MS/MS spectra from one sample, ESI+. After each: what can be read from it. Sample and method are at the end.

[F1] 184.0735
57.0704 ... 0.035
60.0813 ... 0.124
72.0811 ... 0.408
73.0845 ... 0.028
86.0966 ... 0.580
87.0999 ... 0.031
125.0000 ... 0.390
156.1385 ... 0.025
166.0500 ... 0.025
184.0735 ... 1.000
Putatively Phosphocholine (C5H14NO4P, [M+H]+): C[N+](C)(C)CCOP(=O)([O-])O. Compound class: Organonitrogen compounds. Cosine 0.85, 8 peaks. RT 0.3 min.
Assigned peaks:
184.0735 = C5H15NO4P+ (precursor)
125.0000 = C2H6O4P+ (loss of C3H9N)
86.0966 = C5H12N+ (loss of H3PO4)
72.0811 = C4H10N+
60.0813 = C3H10N+ protonated trimethylamine

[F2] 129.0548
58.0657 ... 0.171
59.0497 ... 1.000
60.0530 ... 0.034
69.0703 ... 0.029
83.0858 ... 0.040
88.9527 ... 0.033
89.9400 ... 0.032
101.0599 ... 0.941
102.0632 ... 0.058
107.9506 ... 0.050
Composition C6H9O3+; not identified further. Confidence 1.00. RT 0.8 min.
Assigned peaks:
101.0599 = C5H9O2+ (loss of CO)
59.0497 = C3H7O+ (loss of C3H2O2)

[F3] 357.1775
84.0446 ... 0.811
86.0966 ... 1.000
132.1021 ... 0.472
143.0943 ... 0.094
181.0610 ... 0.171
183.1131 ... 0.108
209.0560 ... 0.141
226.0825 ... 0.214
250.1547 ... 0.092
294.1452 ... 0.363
Likely formula C15H24N4O6 ([M+H]+, ion C15H25N4O6+). Confidence 0.99. RT 0.8 min.
Assigned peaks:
294.1452 = C14H20N3O4+ (loss of CH5NO2)
250.1547 = C13H20N3O2+
226.0825 = C9H12N3O4+
209.0560 = C9H9N2O4+
183.1131 = C9H15N2O2+
181.0610 = C8H9N2O3+
132.1021 = C6H14NO2+
86.0966 = C5H12N+
84.0446 = C4H6NO+

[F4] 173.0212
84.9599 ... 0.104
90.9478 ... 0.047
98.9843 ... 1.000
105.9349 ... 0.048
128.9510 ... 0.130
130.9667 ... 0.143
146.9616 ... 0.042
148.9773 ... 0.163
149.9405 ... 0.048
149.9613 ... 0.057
Likely formula C3H9O6P ([M+H]+, ion C3H10O6P+). Confidence 0.98. RT 1.3 min.
Ranked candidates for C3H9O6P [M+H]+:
Glycerol 3-phosphate, O=P(O)(O)OCC(O)CO 11%
Glycerol 2-phosphate, O=P(O)(O)OC(CO)CO 5%
other 84%
Assigned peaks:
98.9843 = H4O4P+ (loss of C3H6O2)

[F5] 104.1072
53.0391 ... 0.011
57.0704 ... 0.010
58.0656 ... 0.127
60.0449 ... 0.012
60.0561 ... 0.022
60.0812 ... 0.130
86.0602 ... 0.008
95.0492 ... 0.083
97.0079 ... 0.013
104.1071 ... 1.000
Composition C5H14NO+; not identified further. Likely class: Organonitrogen compounds. Possibly formed in the source. Confidence 1.00. RT 1.9 min.
Assigned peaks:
104.1071 = C5H14NO+ (precursor)
60.0812 = C3H10N+ (loss of C2H4O)
60.0449 = C2H6NO+ (loss of C3H8)
58.0656 = C3H8N+ (loss of C2H6O)
57.0704 = C4H9+ (loss of CH5NO)
53.0391 = C4H5+ (loss of CH9NO)

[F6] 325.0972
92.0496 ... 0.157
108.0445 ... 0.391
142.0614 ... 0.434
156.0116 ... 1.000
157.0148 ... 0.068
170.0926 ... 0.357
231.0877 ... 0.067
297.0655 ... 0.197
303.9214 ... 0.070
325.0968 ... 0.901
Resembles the [M+H]+ spectrum of sulfacytine (CCn1ccc(NS(=O)(=O)c2ccc(N)cc2)nc1=O, m/z 295.0859); the precursor differs by +CH2O. Ion C13H17N4O4S+, neutral C13H16N4O4S. The link is tentative. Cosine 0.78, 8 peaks. RT 3.5 min.
Assigned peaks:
325.0968 = C13H17N4O4S+ (precursor)
170.0926 = C7H12N3O2+
156.0116 = C6H6NO2S+
142.0614 = C5H8N3O2+
108.0445 = C6H6NO+
92.0496 = C6H6N+

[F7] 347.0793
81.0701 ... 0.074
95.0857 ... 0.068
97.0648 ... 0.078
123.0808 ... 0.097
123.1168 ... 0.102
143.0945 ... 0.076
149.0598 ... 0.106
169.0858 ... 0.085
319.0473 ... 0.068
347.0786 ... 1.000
Likely formula C13H16N4O4S ([M+Na]+, ion C13H16N4NaO4S+). Likely class: Benzene and substituted derivatives. This ion alone may not settle the call. Confidence 0.93. RT 3.6 min.
Assigned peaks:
347.0786 = C13H16N4NaO4S+ (precursor)
319.0473 = C11H12N4NaO4S+ (loss of C2H4)
169.0858 = C9H13O3+
149.0598 = C9H9O2+
123.1168 = C9H15+
123.0808 = C8H11O+
97.0648 = C6H9O+
95.0857 = C7H11+
81.0701 = C6H9+

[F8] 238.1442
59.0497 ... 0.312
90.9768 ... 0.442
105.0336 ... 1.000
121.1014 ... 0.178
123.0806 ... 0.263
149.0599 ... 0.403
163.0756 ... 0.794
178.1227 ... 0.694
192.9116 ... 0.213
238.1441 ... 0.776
Composition C13H20NO3+; not identified further. Confidence 0.92. RT 4.0 min.
Assigned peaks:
238.1441 = C13H20NO3+ (precursor)
178.1227 = C11H16NO+ (loss of C2H4O2)
163.0756 = C10H11O2+ (loss of C3H9NO)
149.0599 = C9H9O2+ (loss of C4H11NO)
123.0806 = C8H11O+
121.1014 = C9H13+
105.0336 = C7H5O+
59.0497 = C3H7O+

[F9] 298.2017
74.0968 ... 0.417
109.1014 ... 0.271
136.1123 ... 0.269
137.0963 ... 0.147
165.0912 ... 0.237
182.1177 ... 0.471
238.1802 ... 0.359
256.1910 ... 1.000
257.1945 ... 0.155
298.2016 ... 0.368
Composition C16H28NO4+; not identified further. Confidence 0.99. RT 4.1 min.
Assigned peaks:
298.2016 = C16H28NO4+ (precursor)
256.1910 = C14H26NO3+ (loss of C2H2O)
238.1802 = C14H24NO2+ (loss of C2H4O2)
182.1177 = C10H16NO2+
165.0912 = C10H13O2+
137.0963 = C9H13O+
136.1123 = C9H14N+
109.1014 = C8H13+
74.0968 = C4H12N+

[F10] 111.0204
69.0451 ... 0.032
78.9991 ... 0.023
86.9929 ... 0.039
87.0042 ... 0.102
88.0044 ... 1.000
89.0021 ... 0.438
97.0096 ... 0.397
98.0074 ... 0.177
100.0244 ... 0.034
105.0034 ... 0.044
Unassigned. RT 4.1 min.

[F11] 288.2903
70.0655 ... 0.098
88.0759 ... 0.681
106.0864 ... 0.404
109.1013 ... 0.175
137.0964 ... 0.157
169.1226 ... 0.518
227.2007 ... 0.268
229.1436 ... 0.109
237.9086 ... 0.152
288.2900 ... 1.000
Composition C17H38NO2+; not identified further. Confidence 0.99. RT 4.2 min.
Assigned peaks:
288.2900 = C17H38NO2+ (precursor)
109.1013 = C8H13+

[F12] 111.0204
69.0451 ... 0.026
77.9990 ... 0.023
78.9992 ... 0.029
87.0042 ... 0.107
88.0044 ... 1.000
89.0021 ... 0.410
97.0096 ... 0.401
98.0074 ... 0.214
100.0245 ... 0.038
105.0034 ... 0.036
No confident match or formula. RT 4.4 min.

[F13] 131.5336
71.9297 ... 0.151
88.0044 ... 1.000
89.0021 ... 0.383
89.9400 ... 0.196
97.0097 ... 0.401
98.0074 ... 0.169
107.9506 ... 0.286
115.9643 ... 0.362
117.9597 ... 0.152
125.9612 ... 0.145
Not annotated. RT 4.5 min.

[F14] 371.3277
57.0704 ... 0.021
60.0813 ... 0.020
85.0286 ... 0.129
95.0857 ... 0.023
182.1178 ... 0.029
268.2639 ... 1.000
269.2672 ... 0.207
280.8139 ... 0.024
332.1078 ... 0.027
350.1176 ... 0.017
Composition C21H43N2O3+; not identified further. Likely class: Carboxylic acids and derivatives. Confidence 1.00. RT 4.5 min.
Assigned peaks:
268.2639 = C17H34NO+
85.0286 = C4H5O2+

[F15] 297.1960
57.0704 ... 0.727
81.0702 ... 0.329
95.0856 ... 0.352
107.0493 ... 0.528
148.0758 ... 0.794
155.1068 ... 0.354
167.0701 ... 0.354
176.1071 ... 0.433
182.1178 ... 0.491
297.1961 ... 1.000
Likely formula C19H24N2O ([M+H]+, ion C19H25N2O+). Likely class: Benzene and substituted derivatives. Confidence 0.92. RT 4.8 min.
Ranked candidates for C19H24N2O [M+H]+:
[4-(diethylamino)phenyl]-[4-(ethylamino)phenyl]methanone, CCNc1ccc(C(=O)c2ccc(N(CC)CC)cc2)cc1 35%
[4-(diethylamino)phenyl]-[4-(dimethylamino)phenyl]methanone, CCN(CC)c1ccc(C(=O)c2ccc(N(C)C)cc2)cc1 4%
other 61%
Assigned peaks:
297.1961 = C19H25N2O+ (precursor)
176.1071 = C11H14NO+
148.0758 = C9H10NO+
107.0493 = C7H7O+
95.0856 = C7H11+
81.0702 = C6H9+
57.0704 = C4H9+

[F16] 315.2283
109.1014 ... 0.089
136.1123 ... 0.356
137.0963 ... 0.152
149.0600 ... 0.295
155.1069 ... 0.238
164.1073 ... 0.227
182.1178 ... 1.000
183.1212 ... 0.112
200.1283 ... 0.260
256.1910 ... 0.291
Composition C16H31N2O4+; not identified further. Confidence 1.00. RT 4.9 min.
Assigned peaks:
256.1910 = C14H26NO3+ (loss of C2H5NO)
200.1283 = C10H18NO3+
182.1178 = C10H16NO2+
164.1073 = C10H14NO+
155.1069 = C9H15O2+
149.0600 = C9H9O2+
137.0963 = C9H13O+
136.1123 = C9H14N+
109.1014 = C8H13+

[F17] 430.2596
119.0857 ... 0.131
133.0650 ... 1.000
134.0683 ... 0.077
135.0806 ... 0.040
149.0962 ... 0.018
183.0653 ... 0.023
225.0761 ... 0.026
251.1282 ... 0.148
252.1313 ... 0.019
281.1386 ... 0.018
Precursor ion composition C25H36NO5+; no structure assigned. RT 5.1 min.
Assigned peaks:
251.1282 = C14H19O4+
133.0650 = C9H9O+
119.0857 = C9H11+

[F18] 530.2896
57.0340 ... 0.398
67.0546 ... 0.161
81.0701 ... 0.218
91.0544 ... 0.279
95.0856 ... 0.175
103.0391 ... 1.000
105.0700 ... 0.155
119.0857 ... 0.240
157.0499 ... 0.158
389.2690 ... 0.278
Composition C26H45NO8P+; not identified further. Likely class: Glycerophospholipids. Confidence 0.92. RT 5.1 min.
Assigned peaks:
389.2690 = C24H37O4+
157.0499 = C7H9O4+
119.0857 = C9H11+
105.0700 = C8H9+
103.0391 = C4H7O3+
95.0856 = C7H11+
91.0544 = C7H7+
81.0701 = C6H9+
67.0546 = C5H7+
57.0340 = C3H5O+

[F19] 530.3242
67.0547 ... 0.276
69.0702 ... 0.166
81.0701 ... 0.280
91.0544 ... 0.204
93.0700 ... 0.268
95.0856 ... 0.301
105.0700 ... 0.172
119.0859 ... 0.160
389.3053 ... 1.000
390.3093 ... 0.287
Level 3: LPE 22:4 | C27H48NO7P | [M+H]+. RT 5.2 min.
Assigned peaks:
389.3053 = C25H41O3+
119.0859 = C9H11+
105.0700 = C8H9+
95.0856 = C7H11+
93.0700 = C7H9+
91.0544 = C7H7+
81.0701 = C6H9+
69.0702 = C5H9+
67.0547 = C5H7+

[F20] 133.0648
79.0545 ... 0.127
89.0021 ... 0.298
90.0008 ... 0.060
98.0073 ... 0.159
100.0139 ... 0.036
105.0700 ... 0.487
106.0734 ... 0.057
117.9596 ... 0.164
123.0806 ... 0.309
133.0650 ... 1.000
Composition C9H9O+; not identified further. Likely class: Benzene and substituted derivatives. Confidence 1.00. RT 5.3 min.
Assigned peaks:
133.0650 = C9H9O+ (precursor)
105.0700 = C8H9+ (loss of CO)
79.0545 = C6H7+ (loss of C3H2O)

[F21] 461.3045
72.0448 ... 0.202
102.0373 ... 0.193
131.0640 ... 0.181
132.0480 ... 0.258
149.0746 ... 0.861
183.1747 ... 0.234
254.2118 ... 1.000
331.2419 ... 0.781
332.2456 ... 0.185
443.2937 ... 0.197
Likely formula C23H44N2O5S ([M+H]+, ion C23H45N2O5S+). Confidence 0.98. RT 5.3 min.
Ranked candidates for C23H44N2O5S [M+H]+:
CCCCCCCCCCCC(=O)N(CCC(=O)NCCS)C(=O)C(O)C(C)(C)CO 24%
CCCCCCCCCCCC(=O)SCCNC(=O)CCNC(=O)C(O)C(C)(C)CO (in silico) 7%
other 69%
Assigned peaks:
443.2937 = C23H43N2O4S+ (loss of H2O)
331.2419 = C17H35N2O2S+
254.2118 = C15H28NO2+
183.1747 = C12H23O+
149.0746 = C5H13N2OS+
132.0480 = C5H10NOS+
131.0640 = C5H11N2S+
102.0373 = C4H8NS+
72.0448 = C3H6NO+

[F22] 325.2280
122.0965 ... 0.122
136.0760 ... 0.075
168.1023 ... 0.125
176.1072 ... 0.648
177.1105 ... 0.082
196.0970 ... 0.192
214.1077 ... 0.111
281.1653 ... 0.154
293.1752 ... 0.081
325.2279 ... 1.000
Composition C21H29N2O+; not identified further. Likely class: Benzene and substituted derivatives. Confidence 0.92. RT 5.4 min.
Assigned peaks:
325.2279 = C21H29N2O+ (precursor)
281.1653 = C18H21N2O+ (loss of C3H8)
176.1072 = C11H14NO+
136.0760 = C8H10NO+
122.0965 = C8H12N+

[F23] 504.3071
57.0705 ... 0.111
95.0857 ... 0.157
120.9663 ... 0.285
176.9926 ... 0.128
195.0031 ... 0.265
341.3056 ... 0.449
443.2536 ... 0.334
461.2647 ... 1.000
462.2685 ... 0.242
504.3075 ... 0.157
Tentative: LPE 18:0 (C23H48NO7P, [M+Na]+). (lysophosphatidylethanolamine). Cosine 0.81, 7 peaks. RT 5.5 min.
Assigned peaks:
504.3075 = C23H48NNaO7P+ (precursor)
461.2647 = C21H43NaO7P+ (loss of C2H5N)
443.2536 = C21H41NaO6P+ (loss of C2H7NO)
341.3056 = C21H41O3+
195.0031 = C3H9NaO6P+
176.9926 = C3H7NaO5P+
95.0857 = C7H11+

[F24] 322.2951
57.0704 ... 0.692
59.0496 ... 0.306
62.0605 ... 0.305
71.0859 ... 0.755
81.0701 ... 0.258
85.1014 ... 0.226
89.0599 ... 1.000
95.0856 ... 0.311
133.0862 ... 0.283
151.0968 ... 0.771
Composition C17H40NO4+; not identified further. Confidence 1.00. RT 5.6 min.
Assigned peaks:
151.0968 = C6H15O4+
95.0856 = C7H11+
85.1014 = C6H13+
81.0701 = C6H9+
71.0859 = C5H11+
59.0496 = C3H7O+
57.0704 = C4H9+

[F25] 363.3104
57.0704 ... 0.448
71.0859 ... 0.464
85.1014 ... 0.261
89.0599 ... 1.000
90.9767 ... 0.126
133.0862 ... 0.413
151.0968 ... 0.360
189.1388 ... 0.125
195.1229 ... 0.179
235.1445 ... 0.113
Level 3: C20H42O5 | [M+H]+ | 3,6,9,12-Tetraoxatetracosan-1-ol or isomer | O(CCCCCCCCCCCC)CCOCCOCCOCCO The spectrum does not place double bonds or branches. RT 5.9 min.
Assigned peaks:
195.1229 = C8H19O5+
151.0968 = C6H15O4+
85.1014 = C6H13+
71.0859 = C5H11+
57.0704 = C4H9+

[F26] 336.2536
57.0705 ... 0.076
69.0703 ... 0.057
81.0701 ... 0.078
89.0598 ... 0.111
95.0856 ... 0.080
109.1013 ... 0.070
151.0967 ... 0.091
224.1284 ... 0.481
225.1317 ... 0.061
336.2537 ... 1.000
Composition C20H34NO3+; not identified further. Confidence 0.99. RT 6.0 min.
Assigned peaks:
336.2537 = C20H34NO3+ (precursor)
224.1284 = C12H18NO3+
109.1013 = C8H13+
95.0856 = C7H11+
81.0701 = C6H9+
69.0703 = C5H9+
57.0705 = C4H9+

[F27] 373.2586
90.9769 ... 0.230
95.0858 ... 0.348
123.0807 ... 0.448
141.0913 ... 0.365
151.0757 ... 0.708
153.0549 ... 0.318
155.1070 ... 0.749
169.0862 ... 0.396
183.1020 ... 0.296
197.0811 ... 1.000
Likely formula C20H36O6 ([M+H]+, ion C20H37O6+). Confidence 0.97. RT 6.2 min.
Assigned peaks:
197.0811 = C10H13O4+
183.1020 = C10H15O3+
169.0862 = C9H13O3+
155.1070 = C9H15O2+
153.0549 = C8H9O3+
151.0757 = C9H11O2+
141.0913 = C8H13O2+
123.0807 = C8H11O+
95.0858 = C7H11+

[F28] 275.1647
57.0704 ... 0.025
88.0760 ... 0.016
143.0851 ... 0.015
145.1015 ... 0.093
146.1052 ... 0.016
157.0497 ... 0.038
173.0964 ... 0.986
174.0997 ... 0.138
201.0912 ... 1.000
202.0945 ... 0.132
Likely formula C17H22O3 ([M+H]+, ion C17H23O3+). Confidence 0.94. RT 6.4 min.
Assigned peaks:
201.0912 = C13H13O2+ (loss of C4H10O)
173.0964 = C12H13O+
145.1015 = C11H13+

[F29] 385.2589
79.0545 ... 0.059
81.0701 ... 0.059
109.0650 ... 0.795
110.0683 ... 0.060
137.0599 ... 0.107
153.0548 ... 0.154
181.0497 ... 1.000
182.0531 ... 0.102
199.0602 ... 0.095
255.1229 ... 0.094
Likely formula C21H36O6 ([M+H]+, ion C21H37O6+). Confidence 0.97. RT 6.4 min.
Ranked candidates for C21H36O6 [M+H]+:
tributyl cyclohexane-1,2,3-tricarboxylate, CCCCOC(=O)C1CCCC(C(=O)OCCCC)C1C(=O)OCCCC 22%
tributyl cyclohexane-1,2,4-tricarboxylate, CCCCOC(=O)C1CCC(C(=O)OCCCC)C(C(=O)OCCCC)C1 15%
tris(2-methylpropyl) cyclohexane-1,2,3-tricarboxylate, CC(C)COC(=O)C1CCCC(C(=O)OCC(C)C)C1C(=O)OCC(C)C 9%
tributyl cyclohexane-1,3,5-tricarboxylate, CCCCOC(=O)C1CC(C(=O)OCCCC)CC(C(=O)OCCCC)C1 6%
tris(2-methylpropyl) cyclohexane-1,2,4-tricarboxylate, CC(C)COC(=O)C1CCC(C(=O)OCC(C)C)C(C(=O)OCC(C)C)C1 6%
other 42%
Assigned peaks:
255.1229 = C13H19O5+
199.0602 = C9H11O5+
181.0497 = C9H9O4+
153.0548 = C8H9O3+
137.0599 = C8H9O2+
109.0650 = C7H9O+
81.0701 = C6H9+
79.0545 = C6H7+

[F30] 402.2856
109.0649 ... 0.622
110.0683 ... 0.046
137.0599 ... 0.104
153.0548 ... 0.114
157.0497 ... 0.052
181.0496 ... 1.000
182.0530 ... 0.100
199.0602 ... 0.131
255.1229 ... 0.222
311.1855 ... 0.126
Likely formula C21H36O6 ([M+NH4]+, ion C21H40NO6+). Confidence 0.98. RT 6.4 min.
Ranked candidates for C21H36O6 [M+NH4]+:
tributyl cyclohexane-1,2,4-tricarboxylate, CCCCOC(=O)C1CCC(C(=O)OCCCC)C(C(=O)OCCCC)C1 22%
tributyl cyclohexane-1,2,3-tricarboxylate, CCCCOC(=O)C1CCCC(C(=O)OCCCC)C1C(=O)OCCCC 13%
tributyl cyclohexane-1,3,5-tricarboxylate, CCCCOC(=O)C1CC(C(=O)OCCCC)CC(C(=O)OCCCC)C1 11%
tris(2-methylpropyl) cyclohexane-1,2,3-tricarboxylate, CC(C)COC(=O)C1CCCC(C(=O)OCC(C)C)C1C(=O)OCC(C)C 9%
tris(2-methylpropyl) cyclohexane-1,3,5-tricarboxylate, CC(C)COC(=O)C1CC(C(=O)OCC(C)C)CC(C(=O)OCC(C)C)C1 7%
other 38%
Assigned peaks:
199.0602 = C9H11O5+
181.0496 = C9H9O4+
157.0497 = C7H9O4+
153.0548 = C8H9O3+
137.0599 = C8H9O2+
109.0649 = C7H9O+

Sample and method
Organism or sample type: Mus musculus
Acquired on: Q Exactive
Method: C18 positive mode DDA Q Exactive
Project: Maternal Infant Mouse Antibiotics
Accession: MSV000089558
